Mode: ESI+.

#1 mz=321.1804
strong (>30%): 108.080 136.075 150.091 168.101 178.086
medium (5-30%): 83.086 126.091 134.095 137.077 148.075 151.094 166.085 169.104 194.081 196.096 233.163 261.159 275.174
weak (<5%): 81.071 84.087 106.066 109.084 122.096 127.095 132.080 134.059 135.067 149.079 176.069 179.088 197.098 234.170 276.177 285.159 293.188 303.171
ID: Best ion formula, uncertain: C17H25N2O4+. Another ion of the same compound would help confirm this. RT 238 s.

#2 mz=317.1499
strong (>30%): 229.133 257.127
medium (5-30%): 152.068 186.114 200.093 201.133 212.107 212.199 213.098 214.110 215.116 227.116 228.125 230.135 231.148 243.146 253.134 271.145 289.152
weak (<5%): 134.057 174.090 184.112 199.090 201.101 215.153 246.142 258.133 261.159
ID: Peaks explained: 289.152 C16H21N2O3+, 271.145 C16H19N2O2+, 257.127 C15H17N2O2+, 231.148 C14H19N2O+, 229.133 C14H17N2O+, 212.107 C14H14NO+. Likely formula C17H20N2O4 ([M+H]+, ion C17H21N2O4+). RT 272 s.

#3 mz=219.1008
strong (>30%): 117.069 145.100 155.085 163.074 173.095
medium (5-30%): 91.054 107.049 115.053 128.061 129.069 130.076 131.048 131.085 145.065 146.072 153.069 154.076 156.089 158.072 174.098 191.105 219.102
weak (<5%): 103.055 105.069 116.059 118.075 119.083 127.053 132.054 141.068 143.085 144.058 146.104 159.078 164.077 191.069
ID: Peaks explained: 173.095 C12H13O+, 155.085 C12H11+. Ion formula C13H15O3+; adduct and structure open. RT 243 s.

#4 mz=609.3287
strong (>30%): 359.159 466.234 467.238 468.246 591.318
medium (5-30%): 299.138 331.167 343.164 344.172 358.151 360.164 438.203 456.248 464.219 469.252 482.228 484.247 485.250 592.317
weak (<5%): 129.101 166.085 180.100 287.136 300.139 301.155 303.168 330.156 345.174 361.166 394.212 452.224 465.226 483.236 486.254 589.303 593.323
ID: Peaks explained: 591.318 C33H43N4O6+, 485.250 C28H37O7+, 468.246 C26H34N3O5+, 359.159 C19H23N2O5+, 343.164 C19H23N2O4+, 299.138 C17H19N2O3+. Likely formula C33H44N4O7 ([M+H]+, ion C33H45N4O7+). Likely class: Tetrapyrroles and derivatives. RT 237 s.

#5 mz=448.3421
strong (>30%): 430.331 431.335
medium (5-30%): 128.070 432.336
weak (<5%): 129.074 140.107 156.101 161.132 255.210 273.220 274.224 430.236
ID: Fragments: 430.331 C27H44NO3+, 128.070 C6H10NO2+. Ion formula C27H46NO4+; adduct and structure open. RT 256 s.

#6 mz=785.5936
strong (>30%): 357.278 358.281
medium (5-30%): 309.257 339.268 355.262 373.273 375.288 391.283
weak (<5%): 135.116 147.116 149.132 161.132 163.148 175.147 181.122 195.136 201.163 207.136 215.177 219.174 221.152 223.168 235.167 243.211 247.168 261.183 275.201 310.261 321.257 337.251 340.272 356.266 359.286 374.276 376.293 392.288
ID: Assigned ions: 391.283 C24H39O4+, 375.288 C24H39O3+, 373.273 C24H37O3+, 357.278 C24H37O2+, 355.262 C24H35O2+, 339.268 C24H35O+. Ion formula C48H81O8+; adduct and structure open. Likely class: Steroids and steroid derivatives. RT 336 s.
Structure candidates for C24H40O4 [2M+H]+, most likely first: Deoxycholic acid, CC(CCC(=O)O)C1CCC2C3CCC4CC(O)CCC4(C)C3CC(O)C12C, p=0.30 | ChenoDeoxyCholic acid, CC(CCC(=O)O)C1CCC2C3C(O)CC4CC(O)CCC4(C)C3CCC12C, p=0.13 | Hyodeoxycholic acid, CC(CCC(=O)O)C1CCC2C3CC(O)C4CC(O)CCC4(C)C3CCC12C, p=0.05 | CC(CCC(=O)O)C1CCC2C3CCC4CC(O)CCC4(C)C3C(O)CC12C, p=0.04 | 1beta,3alpha-Dihydroxy-5beta-cholan-24-oic Acid, CC(CCC(=O)O)C1CCC2C3CCC4CC(O)CC(O)C4(C)C3CCC12C, p=0.03 | other, p=0.45

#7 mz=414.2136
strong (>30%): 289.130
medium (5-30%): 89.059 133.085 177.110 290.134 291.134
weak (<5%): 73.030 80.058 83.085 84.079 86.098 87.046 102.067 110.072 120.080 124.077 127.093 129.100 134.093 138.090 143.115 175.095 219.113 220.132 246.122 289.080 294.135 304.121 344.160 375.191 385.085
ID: Unknown. RT 225 s.

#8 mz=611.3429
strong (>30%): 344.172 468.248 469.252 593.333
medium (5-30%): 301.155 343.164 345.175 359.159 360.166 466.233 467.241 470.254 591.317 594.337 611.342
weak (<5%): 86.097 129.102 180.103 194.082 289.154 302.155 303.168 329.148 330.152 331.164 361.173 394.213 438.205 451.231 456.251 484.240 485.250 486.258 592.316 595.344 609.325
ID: Fragments: 593.333 C33H45N4O6+, 468.248 C26H34N3O5+. Likely formula C33H46N4O7 ([M+H]+, ion C33H47N4O7+). Likely class: Tetrapyrroles and derivatives. RT 240 s.
Structure candidates for C33H46N4O7 [M+H]+, most likely first: CCC1C(C=C2NC(Cc3[nH]c(CC4NC(=O)C(C(C)O)=C4C)c(C)c3CCC(=O)O)=C(CCC(=O)O)C2C)NC(=O)C1C, p=0.06 | CC=C1C(O)NC(Cc2[nH]c(C=c3[nH]c(=C(O)C4NC(=O)C(C)C4CC)c(C)c3CCC(=O)O)c(CCC(=O)O)c2C)C1C, p=0.06 | other, p=0.88

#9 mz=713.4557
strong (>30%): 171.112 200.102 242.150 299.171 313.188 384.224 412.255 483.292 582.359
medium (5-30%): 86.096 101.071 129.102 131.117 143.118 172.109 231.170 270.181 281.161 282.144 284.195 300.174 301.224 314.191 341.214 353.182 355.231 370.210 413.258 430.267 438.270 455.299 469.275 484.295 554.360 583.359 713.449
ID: Assigned ions: 242.150 C11H20N3O3+, 171.112 C8H15N2O2+. Likely formula C33H60N8O9 ([M+H]+, ion C33H61N8O9+). Likely class: Carboxylic acids and derivatives. RT 222 s.

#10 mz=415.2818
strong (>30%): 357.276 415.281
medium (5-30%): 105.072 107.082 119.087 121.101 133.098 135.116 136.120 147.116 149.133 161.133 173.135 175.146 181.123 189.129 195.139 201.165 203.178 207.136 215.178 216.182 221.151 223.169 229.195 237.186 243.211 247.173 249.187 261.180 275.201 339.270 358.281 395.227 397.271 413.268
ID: Assigned ions: 147.116 C11H15+, 121.101 C9H13+. Formula C24H40O4, ion [M+Na]+. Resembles ChenoDeoxyCholic acid (C1(O)CCC2(C)C(C1)CC(O)C1C2CCC2(C)C(C(C)CCC(=O)O)CCC12) but not peak for peak; possibly an isomer. The spectrum does not separate it from Isodeoxycholic acid (CC(CCC(=O)O)C1CCC2C3C(O)CC4CCCCC4(C)C3CC(O)C12C). Compound class: Steroids and steroid derivatives. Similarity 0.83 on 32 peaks. RT 335 s.

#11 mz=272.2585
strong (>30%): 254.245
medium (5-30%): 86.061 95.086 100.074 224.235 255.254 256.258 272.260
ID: Fragments: 254.245 C16H32NO+, 100.074 C5H10NO+. Likely formula C16H33NO2 ([M+H]+, ion C16H34NO2+). RT 318 s.
Structure candidates for C16H33NO2 [M+H]+, most likely first: CCCCCCCCCCCCN1CCOC(O)C1 (in silico), p=0.11 | other, p=0.89

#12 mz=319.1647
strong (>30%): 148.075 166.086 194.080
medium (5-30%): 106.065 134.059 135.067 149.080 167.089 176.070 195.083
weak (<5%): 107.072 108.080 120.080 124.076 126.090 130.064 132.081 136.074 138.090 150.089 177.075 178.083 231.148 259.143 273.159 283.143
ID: Assigned ions: 194.080 C10H12NO3+, 176.070 C10H10NO2+, 166.086 C9H12NO2+, 148.075 C9H10NO+. Likely formula C17H22N2O4 ([M+H]+, ion C17H23N2O4+). RT 228 s.

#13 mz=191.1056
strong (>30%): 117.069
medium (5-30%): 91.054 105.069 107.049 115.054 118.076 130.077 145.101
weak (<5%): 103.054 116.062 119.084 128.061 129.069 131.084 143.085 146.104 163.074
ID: Fragments: 145.101 C11H13+, 117.069 C9H9+, 115.054 C9H7+. Ion formula C12H15O2+; adduct and structure open. RT 243 s.

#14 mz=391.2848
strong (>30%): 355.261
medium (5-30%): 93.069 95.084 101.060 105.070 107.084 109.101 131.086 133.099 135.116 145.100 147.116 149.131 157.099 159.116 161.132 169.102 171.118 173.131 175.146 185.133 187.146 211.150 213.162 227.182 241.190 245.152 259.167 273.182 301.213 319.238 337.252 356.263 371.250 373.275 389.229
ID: Peaks explained: 355.261 C24H35O2+, 337.252 C24H33O+. Ion formula C24H39O4+; adduct and structure open. Likely class: Steroids and steroid derivatives. RT 274 s.

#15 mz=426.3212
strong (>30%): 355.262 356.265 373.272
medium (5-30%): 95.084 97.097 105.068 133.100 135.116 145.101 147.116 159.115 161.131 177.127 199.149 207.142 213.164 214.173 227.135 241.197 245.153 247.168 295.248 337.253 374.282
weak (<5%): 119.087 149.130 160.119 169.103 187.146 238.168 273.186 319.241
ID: Assigned ions: 373.272 C24H37O3+, 355.262 C24H35O2+, 147.116 C11H15+, 145.101 C11H13+, 135.116 C10H15+, 95.084 C7H11+. cholic acid, CC(CCC(=O)O)C1CCC2C3C(O)CC4CC(O)CCC4(C)C3CC(O)C12C or a close isomer (C24H40O5, [M+NH4]+). Likely class: Steroids and steroid derivatives. RT 312 s.
Structure candidates for C24H40O5 [M+NH4]+, most likely first: cholic acid, CC(CCC(=O)O)C1CCC2C3C(O)CC4CC(O)CCC4(C)C3CC(O)C12C, p=0.44 | Muricholic acid, CC(CCC(=O)O)C1CCC2C3C(O)C(O)C4CC(O)CCC4(C)C3CCC12C, p=0.10 | CC(CCC(=O)O)C1C(O)CC2C3C(O)CC4CCCCC4(C)C3CC(O)C21C, p=0.07 | CC(CCC(=O)O)C1CC(O)C2C3CCC4CC(O)CCC4(C)C3C(O)CC12C, p=0.05 | 1,3,12-Trihydroxycholan-24-oic acid, CC(CCC(=O)O)C1CCC2C3CCC4CC(O)CC(O)C4(C)C3CC(O)C12C, p=0.04 | other, p=0.30

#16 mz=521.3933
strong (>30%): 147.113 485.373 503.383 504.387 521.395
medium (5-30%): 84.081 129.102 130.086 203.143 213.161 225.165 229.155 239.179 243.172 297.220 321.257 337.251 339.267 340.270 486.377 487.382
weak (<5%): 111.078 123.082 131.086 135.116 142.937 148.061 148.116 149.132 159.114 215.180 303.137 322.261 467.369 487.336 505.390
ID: C30H52N2O5, seen as [M+H]+. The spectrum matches Lys-DCA, CC(CCC(=O)NC(CCCCN)C(=O)O)C1CCC2C3CCC4CC(O)CCC4(C)C3CC(O)C12C (MSI level 2). Alternative with the same formula: Lys-CDCA (CC(CCC(=O)NC(CCCCN)C(=O)O)C1CCC2C3C(O)CC4CC(O)CCC4(C)C3CCC12C). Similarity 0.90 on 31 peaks. RT 284 s.

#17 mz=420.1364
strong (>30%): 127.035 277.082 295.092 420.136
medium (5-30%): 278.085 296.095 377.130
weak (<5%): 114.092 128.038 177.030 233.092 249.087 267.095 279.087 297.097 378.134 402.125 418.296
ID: Fragments: 377.130 C19H19F2N2O4+, 295.092 C19H13F2O+, 267.095 C12H15N2O5+. Tentative: Dolutegravir (C20H19F2N3O5, [M+H]+), CC1CCOC2Cn3cc(C(=O)NCc4ccc(F)cc4F)c(=O)c(O)c3C(=O)N12, or a close isomer. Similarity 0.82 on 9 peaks. RT 279 s.

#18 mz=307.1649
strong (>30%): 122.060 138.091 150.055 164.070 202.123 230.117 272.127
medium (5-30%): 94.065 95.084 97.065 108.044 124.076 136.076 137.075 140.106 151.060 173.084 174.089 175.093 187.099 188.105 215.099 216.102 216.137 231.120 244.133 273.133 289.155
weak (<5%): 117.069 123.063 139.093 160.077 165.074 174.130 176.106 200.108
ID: Peaks explained: 202.123 C13H16NO+, 150.055 C8H8NO2+, 122.060 C7H8NO+. Likely formula C16H22N2O4 ([M+H]+, ion C16H23N2O4+). RT 228 s.

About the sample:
Organism: Homo sapiens
MS platform: maXis
Preparation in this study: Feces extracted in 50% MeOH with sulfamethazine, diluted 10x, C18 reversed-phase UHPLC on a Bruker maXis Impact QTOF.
Method: C18 RP-UHPLC, Bruker maXis Impact
Clinical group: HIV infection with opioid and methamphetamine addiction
Treatment: with buffer
Extract: 50% methanol
Material: feces
Study: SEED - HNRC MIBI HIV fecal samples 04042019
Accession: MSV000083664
